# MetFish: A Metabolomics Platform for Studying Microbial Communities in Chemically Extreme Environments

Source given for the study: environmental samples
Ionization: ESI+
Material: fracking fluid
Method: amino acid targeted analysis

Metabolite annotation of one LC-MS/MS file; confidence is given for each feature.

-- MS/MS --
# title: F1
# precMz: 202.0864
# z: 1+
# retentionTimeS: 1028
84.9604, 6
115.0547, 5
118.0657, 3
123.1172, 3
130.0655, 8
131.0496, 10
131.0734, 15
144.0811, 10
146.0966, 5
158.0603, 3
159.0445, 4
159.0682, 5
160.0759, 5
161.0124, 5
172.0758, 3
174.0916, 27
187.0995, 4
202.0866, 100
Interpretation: Composition C12H12NO2+; not identified further. Confidence 0.99.
Peaks: 202.0866 = C12H12NO2+ (precursor) | 172.0758 = C11H10NO+ loss of CH2O | 160.0759 = C10H10NO+ loss of C2H2O | 159.0682 = C10H9NO+• | 159.0445 = C10H7O2+ loss of C2H5N | 158.0603 = C10H8NO+ loss of C2H4O | 146.0966 = C10H12N+ loss of C2O2 | 144.0811 = C10H10N+ loss of C2H2O2 | 131.0734 = C9H9N+• | 131.0496 = C9H7O+ loss of C3H5NO | 130.0655 = C9H8N+ loss of C3H4O2 | 118.0657 = C8H8N+ loss of C4H4O2 | 115.0547 = C9H7+ loss of C3H5NO2

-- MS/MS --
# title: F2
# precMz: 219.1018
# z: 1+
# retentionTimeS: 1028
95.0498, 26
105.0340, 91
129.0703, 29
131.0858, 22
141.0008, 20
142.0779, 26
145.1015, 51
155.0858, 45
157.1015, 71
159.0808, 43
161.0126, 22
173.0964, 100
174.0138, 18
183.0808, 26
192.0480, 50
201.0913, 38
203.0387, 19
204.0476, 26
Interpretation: Composition C13H15O3+; not identified further. Confidence 0.99.
Peaks: 201.0913 = C13H13O2+ loss of H2O | 183.0808 = C13H11O+ loss of 2 H2O | 173.0964 = C12H13O+ loss of CH2O2 | 159.0808 = C11H11O+ loss of C2H4O2 | 157.1015 = C12H13+ loss of CH2O3 | 155.0858 = C12H11+ loss of CH2O2 + H2O | 145.1015 = C11H13+ loss of C2H2O3 | 142.0779 = C11H10+• | 131.0858 = C10H11+ loss of C3H4O3 | 129.0703 = C10H9+ loss of C3H6O3 | 105.0340 = C7H5O+ | 95.0498 = C6H7O+

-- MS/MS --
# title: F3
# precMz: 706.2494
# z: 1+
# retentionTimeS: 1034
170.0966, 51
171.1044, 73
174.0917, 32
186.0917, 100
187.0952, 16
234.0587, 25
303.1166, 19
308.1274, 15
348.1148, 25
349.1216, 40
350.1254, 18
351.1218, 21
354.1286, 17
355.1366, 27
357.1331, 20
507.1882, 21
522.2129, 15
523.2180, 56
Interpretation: Formula C37H30F3N9O3 ([M+H]+), rings plus double bonds: 26. No structure assigned.
Peaks: 357.1331 = C19H16F3N4+ | 355.1366 = C22H16FN4+ | 303.1166 = C16H16FN2O3+
